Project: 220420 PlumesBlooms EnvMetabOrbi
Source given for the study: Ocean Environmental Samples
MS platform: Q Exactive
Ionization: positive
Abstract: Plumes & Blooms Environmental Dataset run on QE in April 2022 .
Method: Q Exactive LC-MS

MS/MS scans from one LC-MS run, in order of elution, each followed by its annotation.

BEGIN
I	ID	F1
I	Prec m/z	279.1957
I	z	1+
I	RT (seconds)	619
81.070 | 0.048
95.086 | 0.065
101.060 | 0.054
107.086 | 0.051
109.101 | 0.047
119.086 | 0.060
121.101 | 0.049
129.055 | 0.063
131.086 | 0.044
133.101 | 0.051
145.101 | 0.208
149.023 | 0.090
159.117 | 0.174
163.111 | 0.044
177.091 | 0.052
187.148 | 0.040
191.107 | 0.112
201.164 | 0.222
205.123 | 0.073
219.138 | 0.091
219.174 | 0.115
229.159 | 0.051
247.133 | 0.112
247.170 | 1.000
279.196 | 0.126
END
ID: Ion formula C17H27O3+; adduct and structure open.
Annotated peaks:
81.070 C6H9+
95.086 C7H11+
101.060 C5H9O2+
107.086 C8H11+
109.101 C8H13+
119.086 C9H11+
121.101 C9H13+
129.055 C6H9O3+
131.086 C10H11+
133.101 C10H13+
145.101 C11H13+
159.117 C12H15+
163.111 C11H15O+
177.091 C11H13O2+
187.148 C14H19+ (C3H8O3 lost)
191.107 C12H15O2+ (C5H12O lost)
201.164 C15H21+ (C2H6O3 lost)
205.123 C13H17O2+ (C4H10O lost)
219.138 C14H19O2+ (C3H8O lost)
219.174 C15H23O+ (C2H4O2 lost)
229.159 C16H21O+ (CH6O2 lost)
247.170 C16H23O2+ (CH4O lost)
279.196 precursor

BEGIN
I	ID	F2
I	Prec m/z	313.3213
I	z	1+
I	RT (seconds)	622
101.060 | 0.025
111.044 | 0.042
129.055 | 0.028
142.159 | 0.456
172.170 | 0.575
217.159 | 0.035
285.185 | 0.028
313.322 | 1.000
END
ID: Likely formula C19H40N2O ([M+H]+, ion C19H41N2O+).
Annotated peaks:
142.159 C9H20N+
172.170 C10H22NO+
313.322 precursor
Candidates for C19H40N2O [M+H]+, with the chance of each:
CCCCCCCCNCCC(=O)NCCCCCCCC (in silico), p=10%
not listed, p=90%

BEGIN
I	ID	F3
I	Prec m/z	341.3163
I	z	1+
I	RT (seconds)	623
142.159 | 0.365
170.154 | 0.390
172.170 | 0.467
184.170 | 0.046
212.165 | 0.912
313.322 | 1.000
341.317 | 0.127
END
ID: Ion formula C20H41N2O2+; adduct and structure open.
Annotated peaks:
142.159 C9H20N+
170.154 C10H20NO+
172.170 C10H22NO+
184.170 C11H22NO+
212.165 C12H22NO2+
313.322 C19H41N2O+ (CO lost)
341.317 precursor

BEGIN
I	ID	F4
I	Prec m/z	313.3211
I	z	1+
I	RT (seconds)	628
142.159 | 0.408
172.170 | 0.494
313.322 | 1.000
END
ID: Likely formula C19H40N2O ([M+H]+, ion C19H41N2O+).
Annotated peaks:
142.159 C9H20N+
172.170 C10H22NO+
313.322 precursor
Candidates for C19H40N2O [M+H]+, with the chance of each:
CCCCCCCCNCCC(=O)NCCCCCCCC (in silico), p=10%
not listed, p=90%

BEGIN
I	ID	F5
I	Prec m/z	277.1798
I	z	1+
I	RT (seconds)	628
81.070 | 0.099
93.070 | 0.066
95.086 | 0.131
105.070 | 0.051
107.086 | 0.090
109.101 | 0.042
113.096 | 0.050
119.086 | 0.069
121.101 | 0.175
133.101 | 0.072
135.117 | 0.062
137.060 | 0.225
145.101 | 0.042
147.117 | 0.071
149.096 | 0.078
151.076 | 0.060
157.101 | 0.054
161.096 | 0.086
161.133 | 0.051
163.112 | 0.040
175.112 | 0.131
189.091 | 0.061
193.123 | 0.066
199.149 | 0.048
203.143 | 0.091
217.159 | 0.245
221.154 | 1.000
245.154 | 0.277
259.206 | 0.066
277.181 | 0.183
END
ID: Ion formula C17H25O3+; adduct and structure open.
Annotated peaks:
81.070 C6H9+
93.070 C7H9+
95.086 C7H11+
105.070 C8H9+
107.086 C8H11+
109.101 C8H13+
113.096 C7H13O+
119.086 C9H11+
121.101 C9H13+
133.101 C10H13+
135.117 C10H15+
137.060 C8H9O2+
145.101 C11H13+
147.117 C11H15+
149.096 C10H13O+
151.076 C9H11O2+
157.101 C12H13+
161.096 C11H13O+
161.133 C12H17+
163.112 C11H15O+
175.112 C12H15O+
189.091 C12H13O2+ (C5H12O lost)
193.123 C12H17O2+ (C5H8O lost)
199.149 C15H19+ (C2H6O3 lost)
203.143 C14H19O+ (C3H6O2 lost)
217.159 C15H21O+ (C2H4O2 lost)
221.154 C14H21O2+ (C3H4O lost)
245.154 C16H21O2+ (CH4O lost)
277.181 precursor

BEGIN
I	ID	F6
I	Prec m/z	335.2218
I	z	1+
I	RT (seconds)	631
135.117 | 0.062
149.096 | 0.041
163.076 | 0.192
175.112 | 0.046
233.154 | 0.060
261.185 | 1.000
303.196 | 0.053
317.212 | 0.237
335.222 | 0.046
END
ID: Ion formula C20H31O4+; adduct and structure open.
Annotated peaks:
135.117 C10H15+
149.096 C10H13O+
163.076 C10H11O2+
175.112 C12H15O+
233.154 C15H21O2+
261.185 C17H25O2+ (C3H6O2 lost)
303.196 C19H27O3+ (CH4O lost)
317.212 C20H29O3+ (H2O lost)
335.222 precursor

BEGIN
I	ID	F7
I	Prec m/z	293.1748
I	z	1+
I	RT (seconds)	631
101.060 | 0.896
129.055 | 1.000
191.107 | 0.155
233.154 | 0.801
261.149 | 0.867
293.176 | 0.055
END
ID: Likely formula C17H24O4 ([M+H]+, ion C17H25O4+).
Annotated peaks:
101.060 C5H9O2+
129.055 C6H9O3+
191.107 C12H15O2+
233.154 C15H21O2+ (C2H4O2 lost)
261.149 C16H21O3+ (CH4O lost)
293.176 precursor
Candidates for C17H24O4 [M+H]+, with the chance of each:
COC(=O)CCCC(=O)c1cc(C(C)C)c(OC)cc1C, p=11%
methyl 5-(4-ethoxy-2,3,6-trimethylphenyl)-5-oxopentanoate, CCOc1cc(C)c(C(=O)CCCC(=O)OC)c(C)c1C, p=6%
not listed, p=83%

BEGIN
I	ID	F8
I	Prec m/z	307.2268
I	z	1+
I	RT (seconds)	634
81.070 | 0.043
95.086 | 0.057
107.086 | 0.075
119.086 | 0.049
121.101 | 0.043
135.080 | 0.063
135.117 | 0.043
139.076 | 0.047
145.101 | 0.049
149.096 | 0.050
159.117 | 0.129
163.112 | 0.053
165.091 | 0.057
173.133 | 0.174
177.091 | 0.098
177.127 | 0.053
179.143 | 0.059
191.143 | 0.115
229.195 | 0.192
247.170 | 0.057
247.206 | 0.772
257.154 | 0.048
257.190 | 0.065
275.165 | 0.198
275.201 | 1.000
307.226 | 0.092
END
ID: Ion formula C19H31O3+; adduct and structure open.
Annotated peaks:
81.070 C6H9+
95.086 C7H11+
107.086 C8H11+
119.086 C9H11+
121.101 C9H13+
135.080 C9H11O+
135.117 C10H15+
139.076 C8H11O2+
145.101 C11H13+
149.096 C10H13O+
159.117 C12H15+
163.112 C11H15O+
165.091 C10H13O2+
173.133 C13H17+
177.091 C11H13O2+
177.127 C12H17O+
179.143 C12H19O+
191.143 C13H19O+
229.195 C17H25+ (C2H6O3 lost)
247.170 C16H23O2+ (C3H8O lost)
247.206 C17H27O+ (C2H4O2 lost)
257.190 C18H25O+ (CH6O2 lost)
275.201 C18H27O2+ (CH4O lost)
307.226 precursor

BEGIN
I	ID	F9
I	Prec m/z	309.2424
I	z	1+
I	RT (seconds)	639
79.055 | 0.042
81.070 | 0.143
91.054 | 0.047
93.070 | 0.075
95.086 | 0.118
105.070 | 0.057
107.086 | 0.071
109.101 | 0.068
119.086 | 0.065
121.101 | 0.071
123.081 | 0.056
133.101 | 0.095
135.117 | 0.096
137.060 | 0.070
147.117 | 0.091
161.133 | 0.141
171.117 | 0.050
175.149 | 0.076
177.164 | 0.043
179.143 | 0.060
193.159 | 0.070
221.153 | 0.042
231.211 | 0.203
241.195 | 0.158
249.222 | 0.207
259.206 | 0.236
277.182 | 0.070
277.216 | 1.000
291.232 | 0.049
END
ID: Ion formula C19H33O3+; adduct and structure open.
Annotated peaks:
79.055 C6H7+
81.070 C6H9+
91.054 C7H7+
93.070 C7H9+
95.086 C7H11+
105.070 C8H9+
107.086 C8H11+
109.101 C8H13+
119.086 C9H11+
121.101 C9H13+
123.081 C8H11O+
133.101 C10H13+
135.117 C10H15+
137.060 C8H9O2+
147.117 C11H15+
161.133 C12H17+
175.149 C13H19+
177.164 C13H21+
179.143 C12H19O+
193.159 C13H21O+
231.211 C17H27+ (C2H6O3 lost)
241.195 C18H25+ (CH8O3 lost)
249.222 C17H29O+ (C2H4O2 lost)
259.206 C18H27O+ (CH6O2 lost)
277.216 C18H29O2+ (CH4O lost)
291.232 C19H31O2+ (H2O lost)

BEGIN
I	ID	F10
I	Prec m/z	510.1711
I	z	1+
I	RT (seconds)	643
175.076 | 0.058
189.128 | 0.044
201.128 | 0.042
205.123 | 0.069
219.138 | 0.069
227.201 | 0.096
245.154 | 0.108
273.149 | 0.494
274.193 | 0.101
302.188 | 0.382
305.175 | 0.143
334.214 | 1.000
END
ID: No confident match or formula.

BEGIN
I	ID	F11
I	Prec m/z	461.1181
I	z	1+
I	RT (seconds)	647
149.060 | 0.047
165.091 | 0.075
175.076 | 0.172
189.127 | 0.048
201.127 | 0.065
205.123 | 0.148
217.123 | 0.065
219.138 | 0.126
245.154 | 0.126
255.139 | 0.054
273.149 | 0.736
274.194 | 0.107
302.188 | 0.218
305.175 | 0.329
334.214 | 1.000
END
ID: Unknown.

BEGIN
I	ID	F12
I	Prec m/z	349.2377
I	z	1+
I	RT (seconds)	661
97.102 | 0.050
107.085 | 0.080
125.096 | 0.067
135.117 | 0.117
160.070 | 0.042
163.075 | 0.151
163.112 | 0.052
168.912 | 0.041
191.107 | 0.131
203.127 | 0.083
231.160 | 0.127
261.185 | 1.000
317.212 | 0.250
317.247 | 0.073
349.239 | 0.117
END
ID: Ion formula C21H33O4+; adduct and structure open.
Annotated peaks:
97.102 C7H13+
107.085 C8H11+
125.096 C8H13O+
135.117 C10H15+
163.075 C10H11O2+
163.112 C11H15O+
191.107 C12H15O2+
203.127 C10H19O4+
231.160 C12H23O4+
261.185 C17H25O2+ (C4H8O2 lost)
317.212 C20H29O3+ (CH4O lost)
349.239 precursor

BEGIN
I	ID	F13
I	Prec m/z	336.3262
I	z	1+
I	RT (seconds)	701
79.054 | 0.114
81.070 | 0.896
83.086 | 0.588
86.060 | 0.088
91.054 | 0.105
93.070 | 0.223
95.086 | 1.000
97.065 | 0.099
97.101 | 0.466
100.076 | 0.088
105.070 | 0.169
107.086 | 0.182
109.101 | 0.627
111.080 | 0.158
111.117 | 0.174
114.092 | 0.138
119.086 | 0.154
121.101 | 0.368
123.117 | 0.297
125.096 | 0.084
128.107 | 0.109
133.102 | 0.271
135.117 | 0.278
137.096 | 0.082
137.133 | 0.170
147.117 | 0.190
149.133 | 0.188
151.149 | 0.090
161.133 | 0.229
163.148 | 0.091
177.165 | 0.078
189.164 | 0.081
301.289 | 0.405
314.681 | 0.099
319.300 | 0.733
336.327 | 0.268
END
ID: Ion formula C22H42NO+; adduct and structure open.
Annotated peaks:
79.054 C6H7+
81.070 C6H9+
83.086 C6H11+
86.060 C4H8NO+
91.054 C7H7+
93.070 C7H9+
95.086 C7H11+
97.065 C6H9O+
97.101 C7H13+
100.076 C5H10NO+
105.070 C8H9+
107.086 C8H11+
109.101 C8H13+
111.080 C7H11O+
111.117 C8H15+
114.092 C6H12NO+
119.086 C9H11+
121.101 C9H13+
123.117 C9H15+
125.096 C8H13O+
128.107 C7H14NO+
133.102 C10H13+
135.117 C10H15+
137.096 C9H13O+
137.133 C10H17+
147.117 C11H15+
149.133 C11H17+
151.149 C11H19+
161.133 C12H17+
163.148 C12H19+
177.165 C13H21+
301.289 C22H37+ (H2O + NH3 lost)
319.300 C22H39O+ (NH3 lost)
336.327 precursor

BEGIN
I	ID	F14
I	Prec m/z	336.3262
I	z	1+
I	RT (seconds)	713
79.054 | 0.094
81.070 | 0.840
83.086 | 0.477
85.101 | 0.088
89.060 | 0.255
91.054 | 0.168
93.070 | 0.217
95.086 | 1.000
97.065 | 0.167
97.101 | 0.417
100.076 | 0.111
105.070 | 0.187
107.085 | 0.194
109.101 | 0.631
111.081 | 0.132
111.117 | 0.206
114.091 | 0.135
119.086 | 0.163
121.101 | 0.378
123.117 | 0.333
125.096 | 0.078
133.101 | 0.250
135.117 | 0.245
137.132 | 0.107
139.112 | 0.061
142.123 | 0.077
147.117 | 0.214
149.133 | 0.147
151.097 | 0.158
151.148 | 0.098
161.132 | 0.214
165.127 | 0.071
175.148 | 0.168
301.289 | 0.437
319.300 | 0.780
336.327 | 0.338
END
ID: Ion formula C22H42NO+; adduct and structure open.
Annotated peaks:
79.054 C6H7+
81.070 C6H9+
83.086 C6H11+
85.101 C6H13+
91.054 C7H7+
93.070 C7H9+
95.086 C7H11+
97.065 C6H9O+
97.101 C7H13+
100.076 C5H10NO+
105.070 C8H9+
107.085 C8H11+
109.101 C8H13+
111.081 C7H11O+
111.117 C8H15+
114.091 C6H12NO+
119.086 C9H11+
121.101 C9H13+
123.117 C9H15+
125.096 C8H13O+
133.101 C10H13+
135.117 C10H15+
137.132 C10H17+
139.112 C9H15O+
142.123 C8H16NO+
147.117 C11H15+
149.133 C11H17+
151.148 C11H19+
161.132 C12H17+
165.127 C11H17O+
175.148 C13H19+
301.289 C22H37+ (H2O + NH3 lost)
319.300 C22H39O+ (NH3 lost)
336.327 precursor

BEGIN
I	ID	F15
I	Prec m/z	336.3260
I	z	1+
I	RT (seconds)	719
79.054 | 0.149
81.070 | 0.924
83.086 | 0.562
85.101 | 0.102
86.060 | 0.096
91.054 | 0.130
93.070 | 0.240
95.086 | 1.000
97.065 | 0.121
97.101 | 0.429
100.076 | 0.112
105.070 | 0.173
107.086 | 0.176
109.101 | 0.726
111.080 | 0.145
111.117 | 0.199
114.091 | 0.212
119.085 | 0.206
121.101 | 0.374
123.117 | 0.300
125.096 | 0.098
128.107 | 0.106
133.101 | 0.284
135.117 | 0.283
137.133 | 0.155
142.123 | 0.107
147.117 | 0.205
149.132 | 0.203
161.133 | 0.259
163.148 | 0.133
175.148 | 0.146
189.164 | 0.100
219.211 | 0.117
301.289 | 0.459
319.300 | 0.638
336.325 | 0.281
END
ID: Likely formula C22H41NO ([M+H]+, ion C22H42NO+).
Annotated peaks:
79.054 C6H7+
81.070 C6H9+
83.086 C6H11+
85.101 C6H13+
86.060 C4H8NO+
91.054 C7H7+
93.070 C7H9+
95.086 C7H11+
97.065 C6H9O+
97.101 C7H13+
100.076 C5H10NO+
105.070 C8H9+
107.086 C8H11+
109.101 C8H13+
111.080 C7H11O+
111.117 C8H15+
114.091 C6H12NO+
119.085 C9H11+
121.101 C9H13+
123.117 C9H15+
125.096 C8H13O+
128.107 C7H14NO+
133.101 C10H13+
135.117 C10H15+
137.133 C10H17+
142.123 C8H16NO+
147.117 C11H15+
149.132 C11H17+
161.133 C12H17+
163.148 C12H19+
175.148 C13H19+
219.211 C16H27+
301.289 C22H37+ (H2O + NH3 lost)
319.300 C22H39O+ (NH3 lost)
336.325 precursor

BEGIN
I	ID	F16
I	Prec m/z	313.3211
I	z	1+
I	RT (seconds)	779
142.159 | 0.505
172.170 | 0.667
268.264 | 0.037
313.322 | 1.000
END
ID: Likely formula C19H40N2O ([M+H]+, ion C19H41N2O+).
Annotated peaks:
142.159 C9H20N+
172.170 C10H22NO+
268.264 C17H34NO+ (C2H7N lost)
313.322 precursor
Candidates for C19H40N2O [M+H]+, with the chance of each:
CCCCCCCCNCCC(=O)NCCCCCCCC (in silico), p=10%
not listed, p=90%
